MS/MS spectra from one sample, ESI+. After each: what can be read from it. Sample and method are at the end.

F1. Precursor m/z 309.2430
Intense [>50%] | 59.049 [C3H7O+], 95.086 [C7H11+], 109.102 [C8H13+], 121.101 [C9H13+ (C10H20O3 lost)], 123.081, 277.180, 277.216 [C18H29O2+ (CH4O lost)], 309.243 [precursor]
Moderate [15-50%] | 57.070 [C4H9+], 67.054 [C5H7+], 69.070 [C5H9+], 71.086 [C5H11+], 81.070 [C6H9+], 83.086 [C6H11+], 93.070 [C7H9+], 97.065 [C6H9O+], 97.102 [C7H13+], 99.081 [C6H11O+], 107.086 [C8H11+], 109.065 [C7H9O+], 111.081 [C7H11O+ (C12H22O2 lost)], 119.086 [C9H11+ (C10H22O3 lost)], 123.117 [C9H15+ (C10H18O3 lost)], 125.096 [C8H13O+ (C11H20O2 lost)], 133.101 [C10H13+ (C9H20O3 lost)], 135.117 [C10H15+ (C9H18O3 lost)], 137.060 [C8H9O2+ (C11H24O lost)], 137.096 [C9H13O+ (C10H20O2 lost)], 147.117 [C11H15+ (C8H18O3 lost)], 149.096 [C10H13O+ (C9H20O2 lost)], 149.133 [C11H17+ (C8H16O3 lost)], 151.112 [C10H15O+ (C9H18O2 lost)], 161.133 [C12H17+ (C7H16O3 lost)], 179.106 [C11H15O2+ (C8H18O lost)], 193.122 [C12H17O2+ (C7H16O lost)], 291.232 [C19H31O2+ (H2O lost)]
Composition C19H33O3+; not identified further. Eluted at 9.9 min.

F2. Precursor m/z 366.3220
Intense [>50%] | 89.060, 195.122 [C8H19O5+ (C11H25N lost)]
Moderate [15-50%] | 57.070 [C4H9+], 71.086 [C5H11+], 85.101 [C6H13+], 133.086, 349.295 [C19H41O5+ (NH3 lost)]
Faint [<15%] | 73.065, 97.101, 99.117, 107.071 [C4H11O3+], 130.086, 151.097 [C6H15O4+], 177.112
Ion C19H44NO5+, likely [M+NH4]+ of C19H40O5; structure open. Eluted at 10.0 min.
Ranked candidates for C19H40O5 [M+NH4]+: 2-[2-[2-(2-undecoxyethoxy)ethoxy]ethoxy]ethanol, CCCCCCCCCCCOCCOCCOCCOCCO (50%); 2-[2-[2-[2-(9-methyldecoxy)ethoxy]ethoxy]ethoxy]ethanol, CC(C)CCCCCCCCOCCOCCOCCOCCO (4%); other (46%)

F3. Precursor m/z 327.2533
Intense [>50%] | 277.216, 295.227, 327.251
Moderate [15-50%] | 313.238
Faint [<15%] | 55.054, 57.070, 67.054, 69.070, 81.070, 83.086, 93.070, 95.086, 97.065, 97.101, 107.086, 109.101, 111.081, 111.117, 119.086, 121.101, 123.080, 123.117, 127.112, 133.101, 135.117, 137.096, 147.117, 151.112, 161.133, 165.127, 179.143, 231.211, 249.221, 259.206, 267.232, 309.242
Not annotated. Eluted at 10.0 min.

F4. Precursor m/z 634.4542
Intense [>50%] | 89.060 [C4H9O2+], 133.086 [C6H13O3+]
Moderate [15-50%] | 57.070 [C4H9+], 71.086 [C5H11+], 85.101 [C6H13+], 87.044 [C4H7O2+], 121.065 [C8H9O+], 177.112 [C8H17O4+], 247.206 [C17H27O+], 291.232 [C19H31O2+], 617.426 [C33H61O10+ (NH3 lost)]
Faint [<15%] | 69.070 [C5H9+], 81.070 [C6H9+], 83.085 [C6H11+], 93.070 [C7H9+], 95.086 [C7H11+], 97.065 [C6H9O+], 99.044 [C5H7O2+], 101.060 [C5H9O2+], 107.086 [C8H11+], 109.065 [C7H9O+], 109.102 [C8H13+], 111.081 [C7H11O+], 113.060 [C6H9O2+], 123.081, 125.096 [C8H13O+], 130.086, 131.070 [C6H11O3+], 135.081 [C9H11O+], 137.096 [C9H13O+], 147.081 [C10H11O+], 149.096 [C10H13O+], 165.091 [C10H13O2+], 209.117 [C12H17O3+], 335.259 [C21H35O3+], 429.250
Composition C33H64NO10+; not identified further. Eluted at 10.0 min.

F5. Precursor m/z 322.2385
Intense [>50%] | 71.086 [C5H11+], 89.060, 151.097, 192.138 [C12H18NO+ (C7H14O2 lost)], 290.212 [C18H28NO2+ (CH4O lost)], 322.239 [precursor]
Moderate [15-50%] | 57.070 [C4H9+], 85.101 [C6H13+], 97.102 [C7H13+], 99.081 [C6H11O+], 107.086 [C8H11+], 125.096 [C8H13O+ (C11H19NO2 lost)], 133.086, 164.107 [C10H14NO+ (C9H18O2 lost)], 203.128, 305.269
Faint [<15%] | 55.055 [C4H7+], 67.054 [C5H7+], 69.070 [C5H9+], 79.054 [C6H7+], 81.070 [C6H9+], 83.086 [C6H11+], 93.070 [C7H9+], 95.086 [C7H11+], 97.065 [C6H9O+], 107.071 [C4H11O3+], 109.102 [C8H13+], 130.086 [C6H12NO2+ (C13H20O lost)], 135.081 [C9H11O+ (C10H21NO2 lost)], 138.128 [C9H16N+ (C10H16O3 lost)], 153.091 [C9H13O2+ (C10H19NO lost)], 192.113, 206.126, 224.164 [C13H22NO2+ (C6H10O lost)], 262.217 [C17H28NO+ (C2H4O2 lost)], 290.183
Ion C19H32NO3+, likely [M+H]+ of C19H31NO3; structure open. Eluted at 10.0 min.

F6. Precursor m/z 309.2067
Intense [>50%] | 137.060 [C8H9O2+ (C10H20O2 lost)], 179.107 [C11H15O2+ (C7H14O2 lost)], 193.122 [C12H17O2+ (C6H12O2 lost)], 277.180 [C17H25O3+ (CH4O lost)], 277.216
Moderate [15-50%] | 57.070 [C4H9+], 59.049 [C3H7O+], 67.054 [C5H7+], 69.070 [C5H9+], 71.086 [C5H11+], 81.070 [C6H9+], 83.086 [C6H11+], 93.070 [C7H9+], 95.086 [C7H11+], 97.101 [C7H13+], 99.081 [C6H11O+], 107.086 [C8H11+], 109.101 [C8H13+], 115.039 [C5H7O3+ (C13H22O lost)], 119.086 [C9H11+ (C9H18O4 lost)], 121.101 [C9H13+ (C9H16O4 lost)], 123.081, 123.117 [C9H15+ (C9H14O4 lost)], 125.096 [C8H13O+ (C10H16O3 lost)], 133.101 [C10H13+ (C8H16O4 lost)], 135.117 [C10H15+ (C8H14O4 lost)], 137.096 [C9H13O+ (C9H16O3 lost)], 147.117 [C11H15+ (C7H14O4 lost)], 149.133 [C11H17+ (C7H12O4 lost)], 151.075 [C9H11O2+ (C9H18O2 lost)], 151.112 [C10H15O+ (C8H14O3 lost)], 165.055 [C9H9O3+ (C9H20O lost)], 221.117 [C13H17O3+ (C5H12O lost)], 249.185 [C16H25O2+ (C2H4O2 lost)], 253.144 [C14H21O4+ (C4H8 lost)], 281.212 [C17H29O3+ (CO lost)]
Tentative composition C18H29O4+. Eluted at 9.8 min.

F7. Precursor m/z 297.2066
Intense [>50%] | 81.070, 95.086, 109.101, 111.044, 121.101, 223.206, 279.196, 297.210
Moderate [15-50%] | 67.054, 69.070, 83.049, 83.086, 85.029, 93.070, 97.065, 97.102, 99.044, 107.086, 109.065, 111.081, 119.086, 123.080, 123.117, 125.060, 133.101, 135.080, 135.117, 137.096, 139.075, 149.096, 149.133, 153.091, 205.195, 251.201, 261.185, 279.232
Not annotated. Eluted at 10.0 min.

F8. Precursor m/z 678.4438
Intense [>50%] | 227.128 [C12H19O4+], 245.139 [C12H21O5+], 311.258 [C19H35O3+], 481.352 [C28H49O6+ (C6H15NO6 lost)]
Moderate [15-50%] | 71.086 [C5H11+], 89.060 [C4H9O2+], 97.102 [C7H13+], 125.096 [C8H13O+], 133.086 [C6H13O3+], 189.112 [C9H17O4+]
Faint [<15%] | 55.055 [C4H7+], 57.070 [C4H9+], 67.054 [C5H7+], 69.070 [C5H9+], 81.070 [C6H9+], 83.086 [C6H11+], 85.101 [C6H13+], 87.044 [C4H7O2+], 93.070 [C7H9+], 95.086 [C7H11+], 97.065 [C6H9O+], 99.044 [C5H7O2+], 107.086 [C8H11+], 109.101 [C8H13+], 111.081 [C7H11O+], 113.060 [C6H9O2+], 121.065 [C8H9O+], 121.101 [C9H13+], 123.081, 135.081 [C9H11O+], 135.117 [C10H15+], 153.091 [C9H13O2+], 165.091 [C10H13O2+], 171.102 [C9H15O3+], 247.206 [C17H27O+], 291.233 [C19H31O2+]
Ion C34H64NO12+, likely [M+NH4]+ of C34H60O12; structure open. Eluted at 9.9 min.

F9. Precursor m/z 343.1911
Intense [>50%] | 269.154 [C18H21O2+ (C3H6O2 lost)], 311.165 [C20H23O3+ (CH4O lost)]
Moderate [15-50%] | 81.070 [C6H9+], 95.086 [C7H11+], 109.101 [C8H13+], 279.196, 297.206, 343.189 [precursor]
Faint [<15%] | 55.054 [C4H7+], 57.070 [C4H9+], 67.054 [C5H7+], 69.070 [C5H9+], 83.086 [C6H11+], 85.065 [C5H9O+], 93.070 [C7H9+], 97.065 [C6H9O+], 97.101 [C7H13+], 99.081 [C6H11O+], 107.086 [C8H11+], 113.060 [C6H9O2+], 119.086 [C9H11+], 121.101 [C9H13+], 123.080, 123.117 [C9H15+], 127.076 [C7H11O2+], 133.101 [C10H13+], 135.117 [C10H15+], 137.096 [C9H13O+], 209.190, 233.191, 251.201, 261.185 [C17H25O2+ (C4H2O2 lost)], 265.159 [C19H21O+ (C2H6O3 lost)], 265.216, 283.169 [C19H23O2+ (C2H4O2 lost)], 293.154 [C20H21O2+ (CH6O2 lost)]
Composition C21H27O4+; not identified further. Eluted at 9.8 min.

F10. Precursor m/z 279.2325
Intense [>50%] | 67.054 [C5H7+], 81.070 [C6H9+ (C12H22O2 lost)], 95.086 [C7H11+ (C11H20O2 lost)], 109.101 [C8H13+ (C10H18O2 lost)], 111.044 [C6H7O2+ (C12H24 lost)], 279.232 [precursor]
Moderate [15-50%] | 57.070 [C4H9+], 69.070 [C5H9+], 83.049 [C5H7O+ (C13H24O lost)], 83.086 [C6H11+ (C12H20O2 lost)], 93.070 [C7H9+ (C11H22O2 lost)], 97.065 [C6H9O+ (C12H22O lost)], 97.101 [C7H13+ (C11H18O2 lost)], 107.086 [C8H11+ (C10H20O2 lost)], 119.086 [C9H11+ (C9H20O2 lost)], 121.101 [C9H13+ (C9H18O2 lost)], 123.081, 123.117 [C9H15+ (C9H16O2 lost)], 125.060 [C7H9O2+ (C11H22 lost)], 133.101 [C10H13+ (C8H18O2 lost)], 135.117 [C10H15+ (C8H16O2 lost)], 137.096 [C9H13O+ (C9H18O lost)], 147.117 [C11H15+ (C7H16O2 lost)], 149.023, 149.096 [C10H13O+ (C8H18O lost)], 149.132 [C11H17+ (C7H14O2 lost)], 159.117, 247.170, 251.201 [C16H27O2+ (C2H4 lost)]
Faint [<15%] | 79.054 [C6H7+], 105.070 [C8H9+ (C10H22O2 lost)], 137.132 [C10H17+ (C8H14O2 lost)], 145.101 [C11H13+ (C7H18O2 lost)], 229.195 [C17H25+ (CH6O2 lost)], 247.207 [C17H27O+ (CH4O lost)], 261.186
Composition C18H31O2+; not identified further. Possibly an in-source product of F7. Eluted at 10.0 min.

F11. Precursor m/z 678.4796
Intense [>50%] | 89.060 [C4H9O2+], 133.086 [C6H13O3+]
Moderate [15-50%] | 57.070 [C4H9+], 71.086 [C5H11+], 85.101 [C6H13+], 87.044 [C4H7O2+], 121.065 [C8H9O+], 177.112 [C8H17O4+], 247.206 [C17H27O+], 291.232 [C19H31O2+]
Faint [<15%] | 69.070 [C5H9+], 81.070 [C6H9+], 93.070 [C7H9+], 95.086 [C7H11+], 97.065 [C6H9O+], 99.044 [C5H7O2+], 107.086 [C8H11+], 109.065 [C7H9O+], 109.101 [C8H13+], 121.101 [C9H13+], 123.081, 125.096 [C8H13O+], 130.086, 131.070 [C6H11O3+], 135.080 [C9H11O+], 147.080 [C10H11O+], 149.096 [C10H13O+], 163.112 [C11H15O+], 165.091 [C10H13O2+], 184.073, 227.128 [C12H19O4+], 245.139 [C12H21O5+], 311.259 [C19H35O3+], 335.256, 481.349, 661.455 [C35H65O11+ (NH3 lost)]
Composition C35H68NO11+; not identified further. Eluted at 10.0 min.

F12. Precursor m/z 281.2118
Intense [>50%] | 263.201 [C17H27O2+ (H2O lost)]
Moderate [15-50%] | 95.086 [C7H11+ (C10H18O3 lost)], 119.086 [C9H11+ (C8H18O3 lost)], 121.101 [C9H13+ (C8H16O3 lost)], 123.081, 133.101 [C10H13+ (C7H16O3 lost)], 249.185 [C16H25O2+ (CH4O lost)], 281.212 [precursor]
Faint [<15%] | 57.070 [C4H9+], 67.054 [C5H7+], 69.070 [C5H9+], 81.070 [C6H9+], 83.086 [C6H11+ (C11H18O3 lost)], 85.065 [C5H9O+ (C12H20O2 lost)], 93.070 [C7H9+ (C10H20O3 lost)], 97.065 [C6H9O+ (C11H20O2 lost)], 105.070 [C8H9+ (C9H20O3 lost)], 107.086 [C8H11+ (C9H18O3 lost)], 109.065 [C7H9O+ (C10H20O2 lost)], 109.101 [C8H13+ (C9H16O3 lost)], 111.044 [C6H7O2+ (C11H22O lost)], 111.081 [C7H11O+ (C10H18O2 lost)], 123.117 [C9H15+ (C8H14O3 lost)], 125.096 [C8H13O+ (C9H16O2 lost)], 135.117 [C10H15+ (C7H14O3 lost)], 137.096 [C9H13O+ (C8H16O2 lost)], 147.117 [C11H15+ (C6H14O3 lost)], 151.111 [C10H15O+ (C7H14O2 lost)], 161.096, 161.132 [C12H17+ (C5H12O3 lost)], 165.091 [C10H13O2+ (C7H16O lost)], 165.127 [C11H17O+ (C6H12O2 lost)], 203.179 [C15H23+ (C2H6O3 lost)], 221.190 [C15H25O+ (C2H4O2 lost)], 235.206 [C16H27O+ (CH2O2 lost)], 249.149
Composition C17H29O3+; not identified further. Co-elutes with F6, which gives this ion as a fragment: possibly formed in the source. Eluted at 9.8 min.

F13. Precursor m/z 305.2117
Intense [>50%] | 89.060, 97.102 [C7H13+], 119.086 [C9H11+ (C10H18O3 lost)], 125.096 [C8H13O+ (C11H16O2 lost)], 203.127, 273.185 [C18H25O2+ (CH4O lost)]
Moderate [15-50%] | 55.054 [C4H7+], 57.070 [C4H9+], 67.054 [C5H7+], 69.070 [C5H9+], 71.086 [C5H11+], 79.054 [C6H7+], 81.070 [C6H9+], 83.086 [C6H11+], 85.101 [C6H13+], 91.054 [C7H7+], 93.070 [C7H9+], 95.086 [C7H11+], 105.070 [C8H9+], 107.086 [C8H11+ (C11H18O3 lost)], 109.101 [C8H13+ (C11H16O3 lost)], 117.070 [C9H9+ (C10H20O3 lost)], 121.101 [C9H13+ (C10H16O3 lost)], 131.086 [C10H11+ (C9H18O3 lost)], 135.080 [C9H11O+ (C10H18O2 lost)], 143.086 [C11H11+ (C8H18O3 lost)], 145.101 [C11H13+ (C8H16O3 lost)], 147.080 [C10H11O+ (C9H18O2 lost)], 151.097, 153.091 [C9H13O2+ (C10H16O lost)], 161.096 [C11H13O+ (C8H16O2 lost)], 305.212 [precursor]
Faint [<15%] | 133.086, 133.101 [C10H13+ (C9H16O3 lost)], 245.190 [C17H25O+ (C2H4O2 lost)], 255.174 [C18H23O+ (CH6O2 lost)]
Composition C19H29O3+; not identified further. Eluted at 10.0 min.

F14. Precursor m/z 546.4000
Intense [>50%] | 89.060, 133.086
Moderate [15-50%] | 57.070 [C4H9+], 71.086 [C5H11+], 85.101 [C6H13+], 121.065 [C8H9O+], 165.091 [C10H13O2+], 177.112, 247.206 [C17H27O+], 291.232 [C19H31O2+], 403.232 [C20H35O8+ (C9H21N lost)], 529.373 [C29H53O8+ (NH3 lost)]
Faint [<15%] | 69.070 [C5H9+], 81.070 [C6H9+], 83.086 [C6H11+], 87.044 [C4H7O2+], 93.070 [C7H9+], 95.086 [C7H11+], 97.065 [C6H9O+], 99.044 [C5H7O2+], 107.070 [C4H11O3+], 107.086 [C8H11+], 109.065 [C7H9O+], 109.101 [C8H13+], 111.081 [C7H11O+], 113.060 [C6H9O2+], 119.086 [C9H11+], 121.101 [C9H13+], 123.081, 130.086, 135.080 [C9H11O+], 147.081 [C10H11O+], 149.096 [C10H13O+], 163.112 [C11H15O+], 209.117 [C12H17O3+], 335.259
Composition C29H56NO8+; not identified further. Eluted at 10.0 min.

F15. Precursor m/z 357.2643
Intense [>50%] | 81.070 [C6H9+], 95.086 [C7H11+], 109.101 [C8H13+], 275.201 [C18H27O2+ (C2H10O3 lost)], 279.232 [C18H31O2+ (C2H6O3 lost)], 293.211 [C18H29O3+ (C2H8O2 lost)]
Moderate [15-50%] | 67.054 [C5H7+], 69.070 [C5H9+], 83.086 [C6H11+], 93.070 [C7H9+], 97.065 [C6H9O+], 97.101 [C7H13+], 107.086 [C8H11+], 111.081 [C7H11O+], 121.101 [C9H13+], 123.081, 123.117 [C9H15+], 133.101 [C10H13+], 135.117 [C10H15+], 137.132 [C10H17+], 139.075 [C8H11O2+], 147.117 [C11H15+], 149.133 [C11H17+], 151.112 [C10H15O+], 165.127 [C11H17O+ (C9H20O4 lost)], 229.196 [C17H25+ (C3H12O5 lost)], 247.206 [C17H27O+ (C3H10O4 lost)], 265.216 [C17H29O2+ (C3H8O3 lost)], 307.264, 325.240
Faint [<15%] | 55.055 [C4H7+], 119.086 [C9H11+], 125.096 [C8H13O+], 137.096 [C9H13O+], 139.112 [C9H15O+], 153.091 [C9H13O2+]
Ion C20H37O5+, likely [M+H]+ of C20H36O5; structure open. Eluted at 9.9 min.

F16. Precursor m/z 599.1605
Intense [>50%] | 251.047 [C12H12O4P+], 291.078 [C15H16O4P+]
Faint [<15%] | 57.034 [C3H5O+], 99.081 [C6H11O+], 117.070, 175.016 [C6H8O4P+], 263.047 [C13H12O4P+], 349.122, 413.244
Ion C30H33O9P2+, likely [M+H]+ of C30H32O9P2; structure open. Eluted at 9.8 min.
Ranked candidates for C30H32O9P2 [M+H]+: CC(COP(=O)(Oc1ccccc1)Oc1ccccc1)OC(C)COP(=O)(Oc1ccccc1)Oc1ccccc1 (11%); O=P(OCCCOCCCOP(=O)(Oc1ccccc1)Oc1ccccc1)(Oc1ccccc1)Oc1ccccc1 (in silico) (6%); CC(COCC(C)OP(=O)(Oc1ccccc1)Oc1ccccc1)OP(=O)(Oc1ccccc1)Oc1ccccc1 (in silico) (4%); other (79%)

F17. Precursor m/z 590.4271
Intense [>50%] | 89.060, 133.086
Moderate [15-50%] | 57.070 [C4H9+], 71.086 [C5H11+], 85.101 [C6H13+], 121.065 [C8H9O+], 165.091 [C10H13O2+], 177.112, 247.206 [C17H27O+], 291.232 [C19H31O2+], 573.400 [C31H57O9+ (NH3 lost)]
Faint [<15%] | 69.070 [C5H9+], 81.070 [C6H9+], 87.044 [C4H7O2+], 93.070 [C7H9+], 95.086 [C7H11+], 97.065 [C6H9O+], 99.044 [C5H7O2+], 107.070 [C4H11O3+], 107.086 [C8H11+], 109.065 [C7H9O+], 109.101 [C8H13+], 111.080 [C7H11O+], 113.060 [C6H9O2+], 119.086 [C9H11+], 121.102 [C9H13+], 123.081, 130.086, 131.070 [C6H11O3+], 135.080 [C9H11O+], 147.081 [C10H11O+], 149.096 [C10H13O+], 163.112 [C11H15O+], 209.117 [C12H17O3+], 335.257, 447.258 [C22H39O9+ (C9H21N lost)]
Composition C31H60NO9+; not identified further. Eluted at 10.0 min.

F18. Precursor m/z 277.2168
Intense [>50%] | 277.216 [precursor]
Moderate [15-50%] | 67.054 [C5H7+], 69.070 [C5H9+], 81.070 [C6H9+ (C12H20O2 lost)], 93.070 [C7H9+ (C11H20O2 lost)], 95.086 [C7H11+ (C11H18O2 lost)], 107.086 [C8H11+ (C10H18O2 lost)], 109.101 [C8H13+ (C10H16O2 lost)], 119.086 [C9H11+ (C9H18O2 lost)], 121.101 [C9H13+ (C9H16O2 lost)], 123.081, 133.101 [C10H13+ (C8H16O2 lost)], 135.117 [C10H15+ (C8H14O2 lost)], 147.117 [C11H15+ (C7H14O2 lost)], 149.132 [C11H17+ (C7H12O2 lost)], 259.206 [C18H27O+ (H2O lost)]
Faint [<15%] | 55.055 [C4H7+], 57.070 [C4H9+], 79.054 [C6H7+ (C12H22O2 lost)], 83.085 [C6H11+ (C12H18O2 lost)], 85.065 [C5H9O+ (C13H20O lost)], 91.055 [C7H7+ (C11H22O2 lost)], 97.065 [C6H9O+ (C12H20O lost)], 105.070 [C8H9+ (C10H20O2 lost)], 109.065 [C7H9O+ (C11H20O lost)], 123.117 [C9H15+ (C9H14O2 lost)], 137.059 [C8H9O2+ (C10H20 lost)], 137.096 [C9H13O+ (C9H16O lost)], 151.112 [C10H15O+ (C8H14O lost)], 159.117 [C12H15+ (C6H14O2 lost)], 161.133 [C12H17+ (C6H12O2 lost)], 175.112 [C12H15O+ (C6H14O lost)], 175.148 [C13H19+ (C5H10O2 lost)], 217.159 [C15H21O+ (C3H8O lost)], 231.210 [C17H27+ (CH2O2 lost)], 241.198
Composition C18H29O2+; not identified further. Eluted at 9.9 min.

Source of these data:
Listed for the study as a whole: environmental samples, Synechococcus
Mass spectrometer: Q Exactive
Material: marine DOM extract with 15 ug/mL algae extract added
Method: positive mode, Q Exactive, MS2 DDA
Project: DOM LCMS Interlab Ring Trial - Lab 2
Tags: Interlab DOM LCMS ring trial
Accession: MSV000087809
